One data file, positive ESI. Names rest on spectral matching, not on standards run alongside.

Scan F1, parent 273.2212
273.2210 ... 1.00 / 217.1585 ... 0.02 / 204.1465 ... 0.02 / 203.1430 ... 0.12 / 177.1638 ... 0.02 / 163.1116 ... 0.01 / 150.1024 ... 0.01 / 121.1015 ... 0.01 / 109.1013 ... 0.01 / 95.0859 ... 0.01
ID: Ion C19H29O+, likely [M+H]+ of C19H28O; structure open. (p = 0.91). Eluted at 5.7 min.
Fragment ions: 273.2210 precursor; 217.1585 C15H21O+ (loss of C4H8); 203.1430 C14H19O+ (loss of C5H10); 177.1638 C13H21+ (loss of C6H8O); 163.1116 C11H15O+ (loss of C8H14); 121.1015 C9H13+ (loss of C10H16O); 109.1013 C8H13+ (loss of C11H16O); 95.0859 C7H11+ (loss of C12H18O)

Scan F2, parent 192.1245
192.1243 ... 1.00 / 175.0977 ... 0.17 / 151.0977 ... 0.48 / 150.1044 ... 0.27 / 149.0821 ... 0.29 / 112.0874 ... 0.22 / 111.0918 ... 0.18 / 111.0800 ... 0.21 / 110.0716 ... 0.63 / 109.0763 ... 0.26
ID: Ion formula C9H14N5+; adduct and structure open. (p = 0.96). Eluted at 5.8 min.
Fragment ions: 192.1243 precursor; 175.0977 C9H11N4+ (loss of NH3); 151.0977 C7H11N4+ (loss of C2H3N); 149.0821 C7H9N4+ (loss of C2H5N); 112.0874 C5H10N3+ (loss of C4H4N2); 111.0918 C6H11N2+ (loss of C3H3N3); 110.0716 C5H8N3+ (loss of C4H6N2); 109.0763 C6H9N2+ (loss of C3H5N3)

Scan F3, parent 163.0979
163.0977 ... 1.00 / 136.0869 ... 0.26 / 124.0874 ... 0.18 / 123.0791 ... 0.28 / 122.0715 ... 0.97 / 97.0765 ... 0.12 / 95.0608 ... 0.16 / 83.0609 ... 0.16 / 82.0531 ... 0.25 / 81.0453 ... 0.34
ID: Ion formula C8H11N4+; adduct and structure open. (p = 1.00). Eluted at 5.8 min.
Fragment ions: 163.0977 precursor; 136.0869 C7H10N3+ (loss of HCN); 124.0874 C6H10N3+ (loss of C2HN); 123.0791 C6H9N3+•; 122.0715 C6H8N3+ (loss of C2H3N); 97.0765 C5H9N2+ (loss of C3H2N2); 95.0608 C5H7N2+ (loss of C3H4N2); 83.0609 C4H7N2+ (loss of C4H4N2); 81.0453 C4H5N2+ (loss of C4H6N2)

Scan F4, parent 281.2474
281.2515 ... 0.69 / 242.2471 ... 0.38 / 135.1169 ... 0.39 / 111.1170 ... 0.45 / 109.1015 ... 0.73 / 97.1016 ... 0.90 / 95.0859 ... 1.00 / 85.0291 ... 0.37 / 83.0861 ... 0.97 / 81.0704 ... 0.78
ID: [M+H]+ of C18H32O2. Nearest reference: FA 18:2; the fit is partial. Double-bond position and branching are not determined. Eluted at 5.8 min.
Fragment ions: 281.2515 precursor; 135.1169 C10H15+ (loss of C8H18O2); 111.1170 C8H15+ (loss of C10H18O2); 109.1015 C8H13+ (loss of C10H20O2); 97.1016 C7H13+ (loss of C11H20O2); 95.0859 C7H11+ (loss of C11H22O2); 83.0861 C6H11+ (loss of C12H22O2); 81.0704 C6H9+

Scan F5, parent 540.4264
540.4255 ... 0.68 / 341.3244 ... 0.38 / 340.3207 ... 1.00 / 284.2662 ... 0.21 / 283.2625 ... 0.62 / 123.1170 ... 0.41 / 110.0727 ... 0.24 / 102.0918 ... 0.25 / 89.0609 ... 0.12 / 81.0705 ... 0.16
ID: Ion C31H58NO6+, likely [M+H]+ of C31H57NO6; structure open. (p = 0.91). Eluted at 5.9 min.
Fragment ions: 540.4255 precursor; 340.3207 C21H42NO2+; 123.1170 C9H15+; 102.0918 C5H12NO+; 81.0705 C6H9+
Chance of each structure for C31H57NO6 [M+H]+: CCCCCCCCCCCCCCCC(=O)OCCN1C(C)(C)CC(OC(=O)CCC(=O)O)CC1(C)C (in silico) 23%; not listed 77%

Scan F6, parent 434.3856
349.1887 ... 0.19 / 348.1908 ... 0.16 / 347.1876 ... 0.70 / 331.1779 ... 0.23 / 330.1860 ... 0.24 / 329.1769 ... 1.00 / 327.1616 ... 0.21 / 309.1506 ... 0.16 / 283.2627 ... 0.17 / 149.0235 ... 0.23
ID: No annotation. Eluted at 5.9 min.

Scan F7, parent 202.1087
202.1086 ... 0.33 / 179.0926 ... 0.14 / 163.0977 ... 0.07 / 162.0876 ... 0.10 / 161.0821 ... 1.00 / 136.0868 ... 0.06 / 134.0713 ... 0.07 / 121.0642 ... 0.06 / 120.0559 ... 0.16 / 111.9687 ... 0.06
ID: Ion formula C10H12N5+; adduct and structure open. (p = 0.99). Eluted at 5.9 min.
Fragment ions: 202.1086 precursor; 163.0977 C8H11N4+ (loss of C2HN); 161.0821 C8H9N4+ (loss of C2H3N); 136.0868 C7H10N3+ (loss of C3H2N2); 134.0713 C7H8N3+ (loss of C3H4N2); 120.0559 C6H6N3+ (loss of C4H6N2)

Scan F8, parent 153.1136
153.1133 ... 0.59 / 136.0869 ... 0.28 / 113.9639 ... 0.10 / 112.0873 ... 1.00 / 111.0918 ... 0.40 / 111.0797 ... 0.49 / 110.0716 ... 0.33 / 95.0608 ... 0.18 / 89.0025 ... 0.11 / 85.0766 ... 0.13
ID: Ion formula C7H13N4+; adduct and structure open. (p = 1.00). Eluted at 5.9 min.
Fragment ions: 153.1133 precursor; 136.0869 C7H10N3+ (loss of NH3); 112.0873 C5H10N3+ (loss of C2H3N); 111.0918 C6H11N2+ (loss of CH2N2); 110.0716 C5H8N3+ (loss of C2H5N); 95.0608 C5H7N2+ (loss of C2H6N2); 85.0766 C4H9N2+ (loss of C3H4N2)

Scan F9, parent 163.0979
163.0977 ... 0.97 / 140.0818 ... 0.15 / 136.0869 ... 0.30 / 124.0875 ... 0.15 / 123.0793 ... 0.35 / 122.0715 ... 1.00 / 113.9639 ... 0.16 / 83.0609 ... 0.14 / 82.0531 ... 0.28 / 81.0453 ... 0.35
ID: Ion formula C8H11N4+; adduct and structure open. (p = 1.00). Eluted at 5.9 min.
Fragment ions: 163.0977 precursor; 136.0869 C7H10N3+ (loss of HCN); 124.0875 C6H10N3+ (loss of C2HN); 123.0793 C6H9N3+•; 122.0715 C6H8N3+ (loss of C2H3N); 83.0609 C4H7N2+ (loss of C4H4N2); 81.0453 C4H5N2+ (loss of C4H6N2)

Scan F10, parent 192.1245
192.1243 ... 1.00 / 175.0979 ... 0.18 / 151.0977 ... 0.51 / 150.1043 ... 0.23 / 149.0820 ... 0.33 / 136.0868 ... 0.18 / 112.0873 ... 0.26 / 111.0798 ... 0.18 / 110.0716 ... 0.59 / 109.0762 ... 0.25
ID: Ion formula C9H14N5+; adduct and structure open. (p = 0.96). Eluted at 6.0 min.
Fragment ions: 192.1243 precursor; 175.0979 C9H11N4+ (loss of NH3); 151.0977 C7H11N4+ (loss of C2H3N); 149.0820 C7H9N4+ (loss of C2H5N); 136.0868 C7H10N3+ (loss of C2H4N2); 112.0873 C5H10N3+ (loss of C4H4N2); 110.0716 C5H8N3+ (loss of C4H6N2); 109.0762 C6H9N2+ (loss of C3H5N3)

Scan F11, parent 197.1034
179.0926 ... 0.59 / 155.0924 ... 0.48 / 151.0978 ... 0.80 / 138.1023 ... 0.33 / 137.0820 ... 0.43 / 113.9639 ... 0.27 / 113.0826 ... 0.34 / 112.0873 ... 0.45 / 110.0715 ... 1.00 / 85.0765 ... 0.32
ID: Ion C8H13N4O2+, likely [M+H]+ of C8H12N4O2; structure open. (p = 0.84). Eluted at 6.0 min.
Fragment ions: 179.0926 C8H11N4O+ (loss of H2O); 155.0924 C6H11N4O+ (loss of C2H2O); 151.0978 C7H11N4+ (loss of CH2O2); 138.1023 C7H12N3+ (loss of CHNO2); 137.0820 C6H9N4+ (loss of C2H4O2); 113.0826 C4H9N4+ (loss of C4H4O2); 112.0873 C5H10N3+ (loss of C3H3NO2); 110.0715 C5H8N3+ (loss of C3H5NO2); 85.0765 C4H9N2+ (loss of C4H4N2O2)
Chance of each structure for C8H12N4O2 [M+H]+: 2-acetamido-3-(1H-imidazol-5-yl)propanamide, CC(=O)NC(Cc1cnc[nH]1)C(N)=O 9%; N-acetyl-2-amino-3-(1H-imidazol-5-yl)propanamide, CC(=O)NC(=O)C(N)Cc1cnc[nH]1 6%; CC(=N)NC(Cc1cnc[nH]1)C(=O)O (in silico) 3%; not listed 82%

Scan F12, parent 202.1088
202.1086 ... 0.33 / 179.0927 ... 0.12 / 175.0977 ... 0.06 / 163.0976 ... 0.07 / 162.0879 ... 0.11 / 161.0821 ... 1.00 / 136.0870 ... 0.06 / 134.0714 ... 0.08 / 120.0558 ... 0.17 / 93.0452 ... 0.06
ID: Ion formula C10H12N5+; adduct and structure open. (p = 0.99). Eluted at 6.0 min.
Fragment ions: 202.1086 precursor; 175.0977 C9H11N4+ (loss of HCN); 163.0976 C8H11N4+ (loss of C2HN); 161.0821 C8H9N4+ (loss of C2H3N); 136.0870 C7H10N3+ (loss of C3H2N2); 134.0714 C7H8N3+ (loss of C3H4N2); 120.0558 C6H6N3+ (loss of C4H6N2); 93.0452 C5H5N2+ (loss of C5H7N3)

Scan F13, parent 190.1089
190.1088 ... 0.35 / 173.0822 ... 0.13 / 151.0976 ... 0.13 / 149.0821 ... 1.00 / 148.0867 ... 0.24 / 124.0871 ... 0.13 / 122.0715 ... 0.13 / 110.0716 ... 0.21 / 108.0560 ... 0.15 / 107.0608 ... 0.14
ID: Ion formula C9H12N5+; adduct and structure open. (p = 0.97). Eluted at 6.0 min.
Fragment ions: 190.1088 precursor; 173.0822 C9H9N4+ (loss of NH3); 151.0976 C7H11N4+ (loss of C2HN); 149.0821 C7H9N4+ (loss of C2H3N); 148.0867 C8H10N3+ (loss of CH2N2); 124.0871 C6H10N3+ (loss of C3H2N2); 122.0715 C6H8N3+ (loss of C3H4N2); 110.0716 C5H8N3+ (loss of C4H4N2); 108.0560 C5H6N3+ (loss of C4H6N2); 107.0608 C6H7N2+ (loss of C3H5N3)

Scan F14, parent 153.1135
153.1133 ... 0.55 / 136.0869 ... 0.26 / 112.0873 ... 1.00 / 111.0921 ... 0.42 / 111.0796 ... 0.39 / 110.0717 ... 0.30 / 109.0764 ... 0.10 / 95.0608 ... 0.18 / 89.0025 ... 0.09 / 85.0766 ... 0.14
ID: Ion formula C7H13N4+; adduct and structure open. (p = 1.00). Eluted at 6.0 min.
Fragment ions: 153.1133 precursor; 136.0869 C7H10N3+ (loss of NH3); 112.0873 C5H10N3+ (loss of C2H3N); 111.0921 C6H11N2+ (loss of CH2N2); 110.0717 C5H8N3+ (loss of C2H5N); 109.0764 C6H9N2+ (loss of CH4N2); 95.0608 C5H7N2+ (loss of C2H6N2); 85.0766 C4H9N2+ (loss of C3H4N2)

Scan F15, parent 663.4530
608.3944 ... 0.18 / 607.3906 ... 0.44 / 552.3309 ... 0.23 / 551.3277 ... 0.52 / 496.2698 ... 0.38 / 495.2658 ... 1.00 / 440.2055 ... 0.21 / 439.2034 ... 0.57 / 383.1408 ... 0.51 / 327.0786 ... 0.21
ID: Tris(2,4-di-tert-butylphenyl)phosphate, C42H63O4P, [M+H]+, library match (level 2). SMILES CC(C)(C)c1ccc(OP(=O)(Oc2ccc(C(C)(C)C)cc2C(C)(C)C)Oc2ccc(C(C)(C)C)cc2C(C)(C)C)c(C(C)(C)C)c1. Eluted at 6.0 min.
Fragment ions: 607.3906 C38H56O4P+ (loss of C4H8); 551.3277 C34H48O4P+ (loss of C8H16); 495.2658 C30H40O4P+ (loss of C12H24); 439.2034 C26H32O4P+; 383.1408 C22H24O4P+; 327.0786 C18H16O4P+

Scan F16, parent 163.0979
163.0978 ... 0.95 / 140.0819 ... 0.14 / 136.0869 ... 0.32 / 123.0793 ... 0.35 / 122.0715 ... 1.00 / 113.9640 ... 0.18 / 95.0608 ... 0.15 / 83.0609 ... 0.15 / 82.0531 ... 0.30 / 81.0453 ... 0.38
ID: Ion formula C8H11N4+; adduct and structure open. (p = 1.00). Eluted at 6.0 min.
Fragment ions: 163.0978 precursor; 136.0869 C7H10N3+ (loss of HCN); 123.0793 C6H9N3+•; 122.0715 C6H8N3+ (loss of C2H3N); 95.0608 C5H7N2+ (loss of C3H4N2); 83.0609 C4H7N2+ (loss of C4H4N2); 81.0453 C4H5N2+ (loss of C4H6N2)

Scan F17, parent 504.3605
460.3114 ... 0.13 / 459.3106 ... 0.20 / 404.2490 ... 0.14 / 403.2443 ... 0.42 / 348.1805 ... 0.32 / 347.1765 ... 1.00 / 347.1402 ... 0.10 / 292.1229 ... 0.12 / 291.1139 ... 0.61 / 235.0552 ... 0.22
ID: No annotation. Eluted at 6.1 min.

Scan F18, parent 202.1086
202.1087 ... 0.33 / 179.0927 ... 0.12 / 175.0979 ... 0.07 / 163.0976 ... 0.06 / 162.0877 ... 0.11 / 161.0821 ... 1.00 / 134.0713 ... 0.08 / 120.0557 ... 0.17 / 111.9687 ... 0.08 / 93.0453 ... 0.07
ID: Ion formula C10H12N5+; adduct and structure open. (p = 0.99). Eluted at 6.1 min.
Fragment ions: 202.1087 precursor; 175.0979 C9H11N4+ (loss of HCN); 163.0976 C8H11N4+ (loss of C2HN); 161.0821 C8H9N4+ (loss of C2H3N); 134.0713 C7H8N3+ (loss of C3H4N2); 120.0557 C6H6N3+ (loss of C4H6N2); 93.0453 C5H5N2+ (loss of C5H7N3)

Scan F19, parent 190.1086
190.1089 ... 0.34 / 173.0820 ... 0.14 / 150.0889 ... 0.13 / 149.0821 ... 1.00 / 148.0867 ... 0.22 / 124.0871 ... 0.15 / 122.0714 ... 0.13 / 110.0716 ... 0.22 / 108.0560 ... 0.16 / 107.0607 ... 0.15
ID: Ion formula C9H12N5+; adduct and structure open. (p = 0.97). Eluted at 6.1 min.
Fragment ions: 190.1089 precursor; 173.0820 C9H9N4+ (loss of NH3); 149.0821 C7H9N4+ (loss of C2H3N); 148.0867 C8H10N3+ (loss of CH2N2); 124.0871 C6H10N3+ (loss of C3H2N2); 122.0714 C6H8N3+ (loss of C3H4N2); 110.0716 C5H8N3+ (loss of C4H4N2); 108.0560 C5H6N3+ (loss of C4H6N2); 107.0607 C6H7N2+ (loss of C3H5N3)

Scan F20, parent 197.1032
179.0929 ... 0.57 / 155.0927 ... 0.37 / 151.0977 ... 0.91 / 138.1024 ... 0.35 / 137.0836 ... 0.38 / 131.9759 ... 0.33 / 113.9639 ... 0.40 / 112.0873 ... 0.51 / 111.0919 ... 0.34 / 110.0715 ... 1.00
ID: Ion C8H13N4O2+, likely [M+H]+ of C8H12N4O2; structure open. (p = 0.84). Eluted at 6.2 min.
Fragment ions: 179.0929 C8H11N4O+ (loss of H2O); 155.0927 C6H11N4O+ (loss of C2H2O); 151.0977 C7H11N4+ (loss of CH2O2); 138.1024 C7H12N3+ (loss of CHNO2); 112.0873 C5H10N3+ (loss of C3H3NO2); 111.0919 C6H11N2+ (loss of C2H2N2O2); 110.0715 C5H8N3+ (loss of C3H5NO2)
Chance of each structure for C8H12N4O2 [M+H]+: 2-acetamido-3-(1H-imidazol-5-yl)propanamide, CC(=O)NC(Cc1cnc[nH]1)C(N)=O 9%; N-acetyl-2-amino-3-(1H-imidazol-5-yl)propanamide, CC(=O)NC(=O)C(N)Cc1cnc[nH]1 6%; CC(=N)NC(Cc1cnc[nH]1)C(=O)O (in silico) 3%; not listed 82%

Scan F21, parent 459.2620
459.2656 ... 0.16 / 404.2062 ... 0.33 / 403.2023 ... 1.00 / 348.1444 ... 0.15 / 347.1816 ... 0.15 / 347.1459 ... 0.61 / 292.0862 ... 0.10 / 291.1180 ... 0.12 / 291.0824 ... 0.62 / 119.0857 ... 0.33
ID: Not annotated. Eluted at 6.2 min.

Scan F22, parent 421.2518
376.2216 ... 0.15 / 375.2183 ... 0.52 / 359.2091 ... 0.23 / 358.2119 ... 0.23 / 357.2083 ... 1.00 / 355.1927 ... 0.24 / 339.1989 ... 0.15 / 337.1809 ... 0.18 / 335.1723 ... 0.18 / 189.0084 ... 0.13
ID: Unassigned. Eluted at 6.2 min.

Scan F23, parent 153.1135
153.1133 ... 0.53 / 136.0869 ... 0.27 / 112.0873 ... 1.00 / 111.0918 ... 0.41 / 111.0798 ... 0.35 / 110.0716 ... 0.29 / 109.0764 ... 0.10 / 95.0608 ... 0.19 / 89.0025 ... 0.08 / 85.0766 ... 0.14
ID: Ion formula C7H13N4+; adduct and structure open. (p = 1.00). Eluted at 6.2 min.
Fragment ions: 153.1133 precursor; 136.0869 C7H10N3+ (loss of NH3); 112.0873 C5H10N3+ (loss of C2H3N); 111.0918 C6H11N2+ (loss of CH2N2); 110.0716 C5H8N3+ (loss of C2H5N); 109.0764 C6H9N2+ (loss of CH4N2); 95.0608 C5H7N2+ (loss of C2H6N2); 85.0766 C4H9N2+ (loss of C3H4N2)

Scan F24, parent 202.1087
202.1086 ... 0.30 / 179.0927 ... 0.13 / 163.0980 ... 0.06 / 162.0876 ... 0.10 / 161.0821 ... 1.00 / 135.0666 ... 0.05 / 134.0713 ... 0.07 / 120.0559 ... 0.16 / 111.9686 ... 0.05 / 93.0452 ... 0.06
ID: Ion formula C10H12N5+; adduct and structure open. (p = 0.99). Eluted at 6.2 min.
Fragment ions: 202.1086 precursor; 163.0980 C8H11N4+ (loss of C2HN); 161.0821 C8H9N4+ (loss of C2H3N); 135.0666 C6H7N4+ (loss of C4H5N); 134.0713 C7H8N3+ (loss of C3H4N2); 120.0559 C6H6N3+ (loss of C4H6N2); 93.0452 C5H5N2+ (loss of C5H7N3)

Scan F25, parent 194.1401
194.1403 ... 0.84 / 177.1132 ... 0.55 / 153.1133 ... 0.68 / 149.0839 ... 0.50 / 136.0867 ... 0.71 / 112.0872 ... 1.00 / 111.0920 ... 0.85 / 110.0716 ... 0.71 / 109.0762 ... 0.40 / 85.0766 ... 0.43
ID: Ion formula C9H16N5+; adduct and structure open. (p = 0.99). Eluted at 6.2 min.
Fragment ions: 194.1403 precursor; 153.1133 C7H13N4+ (loss of C2H3N); 136.0867 C7H10N3+ (loss of C2H6N2); 112.0872 C5H10N3+ (loss of C4H6N2); 111.0920 C6H11N2+ (loss of C3H5N3); 110.0716 C5H8N3+ (loss of C4H8N2); 109.0762 C6H9N2+ (loss of C3H7N3); 85.0766 C4H9N2+ (loss of C5H7N3)

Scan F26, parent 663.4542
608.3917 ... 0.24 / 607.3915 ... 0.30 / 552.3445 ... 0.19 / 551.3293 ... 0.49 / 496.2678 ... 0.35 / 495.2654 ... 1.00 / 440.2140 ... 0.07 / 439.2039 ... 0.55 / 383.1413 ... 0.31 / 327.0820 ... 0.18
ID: Tris(2,4-di-tert-butylphenyl)phosphate, C42H63O4P, [M+H]+, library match (level 2). SMILES CC(C)(C)c1cc(C(C)(C)C)ccc1OP(=O)(Oc1ccc(C(C)(C)C)cc1C(C)(C)C)Oc1ccc(C(C)(C)C)cc1C(C)(C)C. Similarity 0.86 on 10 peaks. Eluted at 6.2 min.
Fragment ions: 607.3915 C38H56O4P+ (loss of C4H8); 551.3293 C34H48O4P+ (loss of C8H16); 495.2654 C30H40O4P+ (loss of C12H24); 439.2039 C26H32O4P+; 383.1413 C22H24O4P+

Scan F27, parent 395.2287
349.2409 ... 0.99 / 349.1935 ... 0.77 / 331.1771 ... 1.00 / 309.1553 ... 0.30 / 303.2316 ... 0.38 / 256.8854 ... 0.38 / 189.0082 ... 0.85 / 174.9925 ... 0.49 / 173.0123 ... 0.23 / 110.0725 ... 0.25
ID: Not annotated. Eluted at 6.2 min.

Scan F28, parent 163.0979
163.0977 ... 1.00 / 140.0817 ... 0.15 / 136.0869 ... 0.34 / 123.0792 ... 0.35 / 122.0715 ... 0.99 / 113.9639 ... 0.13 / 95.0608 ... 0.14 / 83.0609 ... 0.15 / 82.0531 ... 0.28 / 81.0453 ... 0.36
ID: Ion formula C8H11N4+; adduct and structure open. (p = 1.00). Eluted at 6.2 min.
Fragment ions: 163.0977 precursor; 136.0869 C7H10N3+ (loss of HCN); 123.0792 C6H9N3+•; 122.0715 C6H8N3+ (loss of C2H3N); 95.0608 C5H7N2+ (loss of C3H4N2); 83.0609 C4H7N2+ (loss of C4H4N2); 81.0453 C4H5N2+ (loss of C4H6N2)

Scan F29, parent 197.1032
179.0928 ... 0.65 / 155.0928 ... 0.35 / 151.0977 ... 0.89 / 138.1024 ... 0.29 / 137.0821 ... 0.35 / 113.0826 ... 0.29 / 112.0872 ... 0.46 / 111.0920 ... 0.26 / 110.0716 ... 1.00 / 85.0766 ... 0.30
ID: Ion C8H13N4O2+, likely [M+H]+ of C8H12N4O2; structure open. (p = 0.84). Eluted at 6.2 min.
Fragment ions: 179.0928 C8H11N4O+ (loss of H2O); 155.0928 C6H11N4O+ (loss of C2H2O); 151.0977 C7H11N4+ (loss of CH2O2); 138.1024 C7H12N3+ (loss of CHNO2); 137.0821 C6H9N4+ (loss of C2H4O2); 113.0826 C4H9N4+ (loss of C4H4O2); 112.0872 C5H10N3+ (loss of C3H3NO2); 111.0920 C6H11N2+ (loss of C2H2N2O2); 110.0716 C5H8N3+ (loss of C3H5NO2); 85.0766 C4H9N2+ (loss of C4H4N2O2)
Chance of each structure for C8H12N4O2 [M+H]+: 2-acetamido-3-(1H-imidazol-5-yl)propanamide, CC(=O)NC(Cc1cnc[nH]1)C(N)=O 9%; N-acetyl-2-amino-3-(1H-imidazol-5-yl)propanamide, CC(=O)NC(=O)C(N)Cc1cnc[nH]1 6%; CC(=N)NC(Cc1cnc[nH]1)C(=O)O (in silico) 3%; not listed 82%

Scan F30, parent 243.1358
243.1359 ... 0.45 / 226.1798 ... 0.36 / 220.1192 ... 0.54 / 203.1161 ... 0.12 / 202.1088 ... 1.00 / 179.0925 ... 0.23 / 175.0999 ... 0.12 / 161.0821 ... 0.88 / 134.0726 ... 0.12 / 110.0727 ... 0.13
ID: Ion formula C12H15N6+; adduct and structure open. Another ion of the same compound would help confirm this. (p = 0.96). Eluted at 6.3 min.
Fragment ions: 243.1359 precursor; 203.1161 C10H13N5+•; 202.1088 C10H12N5+ (loss of C2H3N); 161.0821 C8H9N4+ (loss of C4H6N2)

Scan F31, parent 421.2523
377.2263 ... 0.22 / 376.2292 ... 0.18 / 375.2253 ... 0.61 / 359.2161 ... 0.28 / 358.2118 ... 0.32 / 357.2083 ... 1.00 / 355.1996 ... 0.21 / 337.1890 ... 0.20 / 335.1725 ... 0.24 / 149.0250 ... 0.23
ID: Unknown. Eluted at 6.3 min.

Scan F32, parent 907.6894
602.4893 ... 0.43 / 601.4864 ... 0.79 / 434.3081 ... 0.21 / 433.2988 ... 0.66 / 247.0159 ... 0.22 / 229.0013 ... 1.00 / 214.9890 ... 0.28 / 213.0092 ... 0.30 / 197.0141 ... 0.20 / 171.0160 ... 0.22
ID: Unassigned. Eluted at 6.3 min.

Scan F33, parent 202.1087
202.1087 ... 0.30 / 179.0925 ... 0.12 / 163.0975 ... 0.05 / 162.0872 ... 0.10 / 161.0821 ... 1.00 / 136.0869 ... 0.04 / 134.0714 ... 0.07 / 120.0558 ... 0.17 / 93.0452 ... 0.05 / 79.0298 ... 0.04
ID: Ion formula C10H12N5+; adduct and structure open. (p = 0.99). Eluted at 6.3 min.
Fragment ions: 202.1087 precursor; 163.0975 C8H11N4+ (loss of C2HN); 161.0821 C8H9N4+ (loss of C2H3N); 136.0869 C7H10N3+ (loss of C3H2N2); 134.0714 C7H8N3+ (loss of C3H4N2); 120.0558 C6H6N3+ (loss of C4H6N2); 93.0452 C5H5N2+ (loss of C5H7N3); 79.0298 C4H3N2+ (loss of C6H9N3)

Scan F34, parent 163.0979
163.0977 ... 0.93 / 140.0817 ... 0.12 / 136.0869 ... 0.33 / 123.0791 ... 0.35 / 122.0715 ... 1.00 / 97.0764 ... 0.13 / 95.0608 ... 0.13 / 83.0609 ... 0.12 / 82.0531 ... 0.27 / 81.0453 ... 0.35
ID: Ion formula C8H11N4+; adduct and structure open. (p = 1.00). Eluted at 6.3 min.
Fragment ions: 163.0977 precursor; 136.0869 C7H10N3+ (loss of HCN); 123.0791 C6H9N3+•; 122.0715 C6H8N3+ (loss of C2H3N); 97.0764 C5H9N2+ (loss of C3H2N2); 95.0608 C5H7N2+ (loss of C3H4N2); 83.0609 C4H7N2+ (loss of C4H4N2); 81.0453 C4H5N2+ (loss of C4H6N2)

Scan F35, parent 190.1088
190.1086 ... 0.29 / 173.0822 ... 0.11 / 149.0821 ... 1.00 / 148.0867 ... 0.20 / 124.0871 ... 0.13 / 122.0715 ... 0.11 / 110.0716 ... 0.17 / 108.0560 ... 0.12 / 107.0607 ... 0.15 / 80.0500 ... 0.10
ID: Ion formula C9H12N5+; adduct and structure open. (p = 0.97). Eluted at 6.3 min.
Fragment ions: 190.1086 precursor; 173.0822 C9H9N4+ (loss of NH3); 149.0821 C7H9N4+ (loss of C2H3N); 148.0867 C8H10N3+ (loss of CH2N2); 124.0871 C6H10N3+ (loss of C3H2N2); 122.0715 C6H8N3+ (loss of C3H4N2); 110.0716 C5H8N3+ (loss of C4H4N2); 108.0560 C5H6N3+ (loss of C4H6N2); 107.0607 C6H7N2+ (loss of C3H5N3); 80.0500 C5H6N+ (loss of C4H6N4)

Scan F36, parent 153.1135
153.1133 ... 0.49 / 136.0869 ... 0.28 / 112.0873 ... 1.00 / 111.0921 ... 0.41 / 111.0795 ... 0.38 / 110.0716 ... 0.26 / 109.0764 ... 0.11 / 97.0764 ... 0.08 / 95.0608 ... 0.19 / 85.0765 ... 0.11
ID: Ion formula C7H13N4+; adduct and structure open. (p = 1.00). Eluted at 6.3 min.
Fragment ions: 153.1133 precursor; 136.0869 C7H10N3+ (loss of NH3); 112.0873 C5H10N3+ (loss of C2H3N); 111.0921 C6H11N2+ (loss of CH2N2); 110.0716 C5H8N3+ (loss of C2H5N); 109.0764 C6H9N2+ (loss of CH4N2); 97.0764 C5H9N2+ (loss of C2H4N2); 95.0608 C5H7N2+ (loss of C2H6N2); 85.0765 C4H9N2+ (loss of C3H4N2)

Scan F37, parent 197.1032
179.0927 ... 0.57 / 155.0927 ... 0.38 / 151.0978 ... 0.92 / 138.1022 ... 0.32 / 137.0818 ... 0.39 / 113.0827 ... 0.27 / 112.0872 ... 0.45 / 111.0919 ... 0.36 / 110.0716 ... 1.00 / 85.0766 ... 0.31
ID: Ion C8H13N4O2+, likely [M+H]+ of C8H12N4O2; structure open. (p = 0.84). Eluted at 6.3 min.
Fragment ions: 179.0927 C8H11N4O+ (loss of H2O); 155.0927 C6H11N4O+ (loss of C2H2O); 151.0978 C7H11N4+ (loss of CH2O2); 138.1022 C7H12N3+ (loss of CHNO2); 137.0818 C6H9N4+ (loss of C2H4O2); 113.0827 C4H9N4+ (loss of C4H4O2); 112.0872 C5H10N3+ (loss of C3H3NO2); 111.0919 C6H11N2+ (loss of C2H2N2O2); 110.0716 C5H8N3+ (loss of C3H5NO2); 85.0766 C4H9N2+ (loss of C4H4N2O2)
Chance of each structure for C8H12N4O2 [M+H]+: 2-acetamido-3-(1H-imidazol-5-yl)propanamide, CC(=O)NC(Cc1cnc[nH]1)C(N)=O 9%; N-acetyl-2-amino-3-(1H-imidazol-5-yl)propanamide, CC(=O)NC(=O)C(N)Cc1cnc[nH]1 6%; CC(=N)NC(Cc1cnc[nH]1)C(=O)O (in silico) 3%; not listed 82%

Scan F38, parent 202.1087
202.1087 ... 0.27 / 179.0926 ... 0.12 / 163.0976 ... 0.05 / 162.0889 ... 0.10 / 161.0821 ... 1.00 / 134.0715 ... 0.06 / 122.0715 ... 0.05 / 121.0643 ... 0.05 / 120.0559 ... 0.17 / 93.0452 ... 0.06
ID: Ion formula C10H12N5+; adduct and structure open. (p = 0.99). Eluted at 6.4 min.
Fragment ions: 202.1087 precursor; 163.0976 C8H11N4+ (loss of C2HN); 161.0821 C8H9N4+ (loss of C2H3N); 134.0715 C7H8N3+ (loss of C3H4N2); 122.0715 C6H8N3+ (loss of C4H4N2); 120.0559 C6H6N3+ (loss of C4H6N2); 93.0452 C5H5N2+ (loss of C5H7N3)

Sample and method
Listed for the study as a whole: Homo sapiens, environmental samples
MS platform: Orbitrap (Q-Exactive)
Study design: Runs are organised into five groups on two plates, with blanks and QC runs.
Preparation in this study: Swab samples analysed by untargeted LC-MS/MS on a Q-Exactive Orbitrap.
Material: swab
